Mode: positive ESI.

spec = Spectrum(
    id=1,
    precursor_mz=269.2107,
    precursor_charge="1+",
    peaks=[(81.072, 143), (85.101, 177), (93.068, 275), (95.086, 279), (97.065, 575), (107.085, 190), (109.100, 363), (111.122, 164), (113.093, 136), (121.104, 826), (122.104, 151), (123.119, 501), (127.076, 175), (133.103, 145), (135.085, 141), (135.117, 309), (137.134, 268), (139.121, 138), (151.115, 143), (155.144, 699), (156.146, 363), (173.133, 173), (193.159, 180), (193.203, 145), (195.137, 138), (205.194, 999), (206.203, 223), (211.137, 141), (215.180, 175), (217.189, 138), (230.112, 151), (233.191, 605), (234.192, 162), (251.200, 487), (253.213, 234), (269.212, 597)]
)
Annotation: Composition C16H29O3+; not identified further. Estimated probability 0.99. It comes off at 6.2 min.
Peaks:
269.212 C16H29O3+ precursor
251.200 C16H27O2+ (loss of H2O)
233.191 C16H25O+ (loss of 2 H2O)
215.180 C16H23+ (loss of 3 H2O)
205.194 C15H25+ (loss of CH2O2 + H2O)
193.159 C13H21O+ (loss of C3H8O2)
173.133 C13H17+ (loss of C3H12O3)
155.144 C10H19O+ (loss of C6H10O2)
135.117 C10H15+ (loss of C6H14O3)
127.076 C7H11O2+ (loss of C9H18O)
109.100 C8H13+ (loss of C8H16O3)
107.085 C8H11+ (loss of C8H18O3)
97.065 C6H9O+ (loss of C10H20O2)
95.086 C7H11+ (loss of C9H18O3)
85.101 C6H13+ (loss of C10H16O3)

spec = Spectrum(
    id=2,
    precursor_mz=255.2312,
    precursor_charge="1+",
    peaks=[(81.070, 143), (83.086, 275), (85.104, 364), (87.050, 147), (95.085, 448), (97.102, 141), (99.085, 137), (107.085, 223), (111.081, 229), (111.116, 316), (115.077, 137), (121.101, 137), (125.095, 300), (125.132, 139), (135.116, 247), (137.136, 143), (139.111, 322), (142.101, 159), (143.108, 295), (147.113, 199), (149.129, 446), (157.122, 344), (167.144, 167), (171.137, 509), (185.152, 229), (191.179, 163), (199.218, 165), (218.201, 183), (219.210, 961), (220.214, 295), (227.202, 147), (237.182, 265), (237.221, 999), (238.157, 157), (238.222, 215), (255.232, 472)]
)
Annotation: Composition C16H31O2+; not identified further. Estimated probability 0.98. It comes off at 6.0 min.
Peaks:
255.232 C16H31O2+ precursor
237.221 C16H29O+ (loss of H2O)
227.202 C14H27O2+ (loss of C2H4)
219.210 C16H27+ (loss of 2 H2O)
191.179 C14H23+ (loss of C2H8O2)
171.137 C10H19O2+ (loss of C6H12)
167.144 C11H19O+ (loss of C5H12O)
157.122 C9H17O2+ (loss of C7H14)
139.111 C9H15O+ (loss of C7H16O)
125.132 C9H17+ (loss of C7H14O2)
125.095 C8H13O+ (loss of C8H18O)
121.101 C9H13+ (loss of C7H18O2)
111.116 C8H15+ (loss of C8H16O2)
111.081 C7H11O+ (loss of C9H20O)
107.085 C8H11+ (loss of C8H20O2)
97.102 C7H13+ (loss of C9H18O2)
95.085 C7H11+ (loss of C9H20O2)
83.086 C6H11+ (loss of C10H20O2)
81.070 C6H9+ (loss of C10H22O2)

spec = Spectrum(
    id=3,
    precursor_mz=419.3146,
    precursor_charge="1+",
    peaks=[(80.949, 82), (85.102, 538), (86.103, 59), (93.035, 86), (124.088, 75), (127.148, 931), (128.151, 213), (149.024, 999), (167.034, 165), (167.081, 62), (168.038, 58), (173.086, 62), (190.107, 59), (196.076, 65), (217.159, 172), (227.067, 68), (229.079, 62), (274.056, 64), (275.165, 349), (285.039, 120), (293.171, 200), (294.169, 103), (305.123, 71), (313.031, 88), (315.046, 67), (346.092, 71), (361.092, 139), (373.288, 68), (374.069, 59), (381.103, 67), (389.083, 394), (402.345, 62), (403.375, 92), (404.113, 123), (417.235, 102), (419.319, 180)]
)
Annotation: Composition C26H43O4+; not identified further. Estimated probability 0.97. It comes off at 9.0 min.
Peaks:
419.319 C26H43O4+ precursor
275.165 C17H23O3+ (loss of C9H20O)
217.159 C15H21O+
167.034 C8H7O4+
149.024 C8H5O3+
127.148 C9H19+
85.102 C6H13+
Possible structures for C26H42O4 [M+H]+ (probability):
Diisononyl phthalate, CC(C)CCCCCCOC(=O)c1ccccc1C(=O)OCCCCCCC(C)C, p=0.18
Bis(3,5,5-trimethylhexyl) phthalate, CC(CCOC(=O)c1ccccc1C(=O)OCCC(C)CC(C)(C)C)CC(C)(C)C, p=0.05
bis(4,5-dimethylheptyl) benzene-1,2-dicarboxylate, CCC(C)C(C)CCCOC(=O)c1ccccc1C(=O)OCCCC(C)C(C)CC, p=0.04
Octyl decyl phthalate, CCCCCCCCCCOC(=O)c1ccccc1C(=O)OCCCCCCCC, p=0.04
other, p=0.69

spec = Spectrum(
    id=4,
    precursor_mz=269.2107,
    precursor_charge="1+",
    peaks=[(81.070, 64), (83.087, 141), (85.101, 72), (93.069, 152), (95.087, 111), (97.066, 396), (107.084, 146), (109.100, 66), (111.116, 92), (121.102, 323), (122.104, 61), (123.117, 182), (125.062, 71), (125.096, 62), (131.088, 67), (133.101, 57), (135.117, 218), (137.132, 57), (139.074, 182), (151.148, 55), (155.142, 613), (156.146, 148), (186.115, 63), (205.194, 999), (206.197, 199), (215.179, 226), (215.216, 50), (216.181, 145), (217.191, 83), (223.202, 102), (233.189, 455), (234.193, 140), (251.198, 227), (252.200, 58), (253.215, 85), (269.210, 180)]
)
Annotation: Composition C16H29O3+; not identified further. Estimated probability 0.99. It comes off at 6.2 min.
Peaks:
269.210 C16H29O3+ precursor
233.189 C16H25O+ (loss of 2 H2O)
215.179 C16H23+ (loss of 3 H2O)
205.194 C15H25+ (loss of CH2O2 + H2O)
155.142 C10H19O+ (loss of C6H10O2)
151.148 C11H19+ (loss of C5H10O3)
139.074 C8H11O2+ (loss of C8H18O)
137.132 C10H17+ (loss of C6H12O3)
135.117 C10H15+ (loss of C6H14O3)
133.101 C10H13+ (loss of C6H16O3)
125.096 C8H13O+ (loss of C8H16O2)
123.117 C9H15+ (loss of C7H14O3)
121.102 C9H13+ (loss of C7H16O3)
111.116 C8H15+ (loss of C8H14O3)
109.100 C8H13+ (loss of C8H16O3)
97.066 C6H9O+ (loss of C10H20O2)
93.069 C7H9+ (loss of C9H20O3)
85.101 C6H13+ (loss of C10H16O3)
81.070 C6H9+ (loss of C10H20O3)

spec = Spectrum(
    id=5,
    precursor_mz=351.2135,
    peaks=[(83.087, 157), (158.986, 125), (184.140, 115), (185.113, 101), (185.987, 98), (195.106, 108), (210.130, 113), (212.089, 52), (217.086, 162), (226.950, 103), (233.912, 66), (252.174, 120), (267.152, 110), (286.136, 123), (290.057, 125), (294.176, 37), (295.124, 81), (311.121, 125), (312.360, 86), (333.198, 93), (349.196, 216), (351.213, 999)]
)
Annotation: Unassigned. It comes off at 9.4 min.

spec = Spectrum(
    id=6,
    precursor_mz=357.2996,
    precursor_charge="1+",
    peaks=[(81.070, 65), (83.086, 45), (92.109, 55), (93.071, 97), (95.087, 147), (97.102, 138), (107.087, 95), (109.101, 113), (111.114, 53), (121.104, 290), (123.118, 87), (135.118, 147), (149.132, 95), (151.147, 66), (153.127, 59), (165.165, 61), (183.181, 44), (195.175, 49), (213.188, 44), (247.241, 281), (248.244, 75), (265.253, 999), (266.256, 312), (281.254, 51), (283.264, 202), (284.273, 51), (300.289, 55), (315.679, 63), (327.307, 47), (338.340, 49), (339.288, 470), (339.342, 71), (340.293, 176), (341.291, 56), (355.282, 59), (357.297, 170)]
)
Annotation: Ion C21H41O4+, likely [M+H]+ of C21H40O4; structure open. Likely class: Glycerolipids. Estimated probability 0.97. It comes off at 7.5 min.
Peaks:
357.297 C21H41O4+ precursor
339.288 C21H39O3+ (loss of H2O)
283.264 C18H35O2+ (loss of C3H6O2)
265.253 C18H33O+ (loss of C3H8O3)
247.241 C18H31+ (loss of C3H10O4)
195.175 C13H23O+ (loss of C8H18O3)
153.127 C10H17O+
151.147 C11H19+
149.132 C11H17+
123.118 C9H15+
109.101 C8H13+
83.086 C6H11+
81.070 C6H9+

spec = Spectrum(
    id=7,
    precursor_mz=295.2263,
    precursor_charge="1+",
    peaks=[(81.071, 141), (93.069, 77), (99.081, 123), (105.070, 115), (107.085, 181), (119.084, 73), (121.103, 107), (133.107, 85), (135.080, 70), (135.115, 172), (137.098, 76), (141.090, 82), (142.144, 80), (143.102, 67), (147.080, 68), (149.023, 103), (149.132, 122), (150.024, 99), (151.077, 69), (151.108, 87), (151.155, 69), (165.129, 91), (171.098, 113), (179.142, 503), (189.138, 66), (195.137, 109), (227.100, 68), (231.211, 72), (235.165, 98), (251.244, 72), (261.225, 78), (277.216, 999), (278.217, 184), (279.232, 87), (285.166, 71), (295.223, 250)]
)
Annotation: Composition C18H31O3+; not identified further. Estimated probability 1.00. It comes off at 6.3 min.
Peaks:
277.216 C18H29O2+ (loss of H2O)
231.211 C17H27+ (loss of CH2O2 + H2O)
195.137 C12H19O2+ (loss of C6H12O)
179.142 C12H19O+ (loss of C6H12O2)
149.132 C11H17+ (loss of C7H14O3)
147.080 C10H11O+ (loss of C8H20O2)
141.090 C8H13O2+ (loss of C10H18O)
135.080 C9H11O+ (loss of C9H20O2)
107.085 C8H11+ (loss of C10H20O3)
105.070 C8H9+ (loss of C10H22O3)
99.081 C6H11O+ (loss of C12H20O2)
93.069 C7H9+
81.071 C6H9+

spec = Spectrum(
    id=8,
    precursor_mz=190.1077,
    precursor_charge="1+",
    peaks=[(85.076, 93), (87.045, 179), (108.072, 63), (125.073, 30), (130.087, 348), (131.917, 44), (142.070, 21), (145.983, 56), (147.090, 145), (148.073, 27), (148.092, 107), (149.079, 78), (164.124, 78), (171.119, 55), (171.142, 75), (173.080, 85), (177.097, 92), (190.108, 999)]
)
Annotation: Composition C8H16NO4+; not identified further. Estimated probability 0.97. It comes off at 9.5 min.
Peaks:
190.108 C8H16NO4+ precursor
173.080 C8H13O4+ (loss of NH3)
130.087 C6H12NO2+ (loss of C2H4O2)
87.045 C4H7O2+ (loss of C4H9NO2)

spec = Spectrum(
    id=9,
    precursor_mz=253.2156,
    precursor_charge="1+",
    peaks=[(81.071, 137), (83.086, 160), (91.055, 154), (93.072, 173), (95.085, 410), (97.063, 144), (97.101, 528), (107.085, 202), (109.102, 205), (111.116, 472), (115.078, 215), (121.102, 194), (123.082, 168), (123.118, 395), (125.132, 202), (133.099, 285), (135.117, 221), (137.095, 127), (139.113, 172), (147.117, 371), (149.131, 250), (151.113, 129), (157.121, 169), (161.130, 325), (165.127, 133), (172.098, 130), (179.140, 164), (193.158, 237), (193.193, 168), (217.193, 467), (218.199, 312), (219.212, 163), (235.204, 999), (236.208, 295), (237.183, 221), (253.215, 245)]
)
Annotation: Composition C16H29O2+; not identified further. Estimated probability 0.99. It comes off at 6.0 min.
Peaks:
253.215 C16H29O2+ precursor
235.204 C16H27O+ (loss of H2O)
193.158 C13H21O+ (loss of C3H8O)
165.127 C11H17O+ (loss of C5H12O)
157.121 C9H17O2+ (loss of C7H12)
151.113 C10H15O+ (loss of C6H14O)
139.113 C9H15O+ (loss of C7H14O)
135.117 C10H15+ (loss of C6H14O2)
125.132 C9H17+ (loss of C7H12O2)
121.102 C9H13+ (loss of C7H16O2)
111.116 C8H15+ (loss of C8H14O2)
109.102 C8H13+ (loss of C8H16O2)
107.085 C8H11+ (loss of C8H18O2)
97.101 C7H13+ (loss of C9H16O2)
95.085 C7H11+ (loss of C9H18O2)
91.055 C7H7+ (loss of C9H22O2)
83.086 C6H11+ (loss of C10H18O2)
81.071 C6H9+ (loss of C10H20O2)

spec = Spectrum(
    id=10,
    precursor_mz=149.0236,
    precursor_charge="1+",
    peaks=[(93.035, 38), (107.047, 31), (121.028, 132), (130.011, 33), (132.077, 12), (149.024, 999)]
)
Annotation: Composition C8H5O3+; not identified further. May be an in-source fragment. Estimated probability 1.00. It comes off at 5.9 min.
Peaks:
149.024 C8H5O3+ precursor
121.028 C7H5O2+ (loss of CO)

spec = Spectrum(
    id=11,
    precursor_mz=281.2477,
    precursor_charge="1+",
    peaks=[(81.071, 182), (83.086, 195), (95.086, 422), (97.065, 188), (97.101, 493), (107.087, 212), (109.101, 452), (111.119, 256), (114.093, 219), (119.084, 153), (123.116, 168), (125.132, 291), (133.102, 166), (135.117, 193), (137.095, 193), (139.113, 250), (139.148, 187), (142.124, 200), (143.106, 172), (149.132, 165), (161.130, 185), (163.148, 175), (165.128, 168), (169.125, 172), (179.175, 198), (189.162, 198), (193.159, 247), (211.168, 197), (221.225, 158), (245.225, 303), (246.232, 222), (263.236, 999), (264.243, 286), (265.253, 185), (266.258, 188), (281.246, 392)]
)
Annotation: [M+H]+ of FA 18:2, C18H32O2. Estimated probability 0.93. It comes off at 7.6 min.
Peaks:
281.246 C18H33O2+ precursor
263.236 C18H31O+ (loss of H2O)
245.225 C18H29+ (loss of 2 H2O)
221.225 C16H29+ (loss of C2H4O2)
193.159 C13H21O+ (loss of C5H12O)
165.128 C11H17O+ (loss of C7H16O)
163.148 C12H19+ (loss of C6H14O2)
149.132 C11H17+ (loss of C7H16O2)
139.148 C10H19+ (loss of C8H14O2)
139.113 C9H15O+ (loss of C9H18O)
135.117 C10H15+ (loss of C8H18O2)
133.102 C10H13+ (loss of C8H20O2)
125.132 C9H17+ (loss of C9H16O2)
123.116 C9H15+ (loss of C9H18O2)
109.101 C8H13+ (loss of C10H20O2)
97.101 C7H13+ (loss of C11H20O2)
97.065 C6H9O+ (loss of C12H24O)
95.086 C7H11+ (loss of C11H22O2)
83.086 C6H11+ (loss of C12H22O2)
81.071 C6H9+

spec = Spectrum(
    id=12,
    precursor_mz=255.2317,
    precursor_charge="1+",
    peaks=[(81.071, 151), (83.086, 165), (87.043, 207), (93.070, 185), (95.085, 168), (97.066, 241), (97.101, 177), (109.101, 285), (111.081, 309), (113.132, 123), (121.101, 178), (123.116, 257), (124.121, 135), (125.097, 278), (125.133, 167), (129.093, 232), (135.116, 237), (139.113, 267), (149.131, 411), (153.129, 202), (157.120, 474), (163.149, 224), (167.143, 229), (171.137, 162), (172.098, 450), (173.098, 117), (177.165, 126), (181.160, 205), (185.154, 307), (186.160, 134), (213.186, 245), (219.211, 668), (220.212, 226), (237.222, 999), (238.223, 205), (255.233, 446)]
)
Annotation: Composition C16H31O2+; not identified further. Estimated probability 1.00. It comes off at 7.4 min.
Peaks:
255.233 C16H31O2+ precursor
237.222 C16H29O+ (loss of H2O)
219.211 C16H27+ (loss of 2 H2O)
185.154 C11H21O2+ (loss of C5H10)
167.143 C11H19O+ (loss of C5H12O)
135.116 C10H15+ (loss of C6H16O2)
125.133 C9H17+ (loss of C7H14O2)
125.097 C8H13O+ (loss of C8H18O)
121.101 C9H13+ (loss of C7H18O2)
113.132 C8H17+ (loss of C8H14O2)
111.081 C7H11O+ (loss of C9H20O)
109.101 C8H13+ (loss of C8H18O2)
97.101 C7H13+ (loss of C9H18O2)
95.085 C7H11+ (loss of C9H20O2)
93.070 C7H9+ (loss of C9H22O2)
87.043 C4H7O2+ (loss of C12H24)
83.086 C6H11+ (loss of C10H20O2)

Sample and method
Sample origin: Homo sapiens
Acquired on: maXis
Preparation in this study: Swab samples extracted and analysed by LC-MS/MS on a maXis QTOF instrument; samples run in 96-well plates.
Sample metadata: material: skin of right hand
Data set: Amazon skin and environmental samples
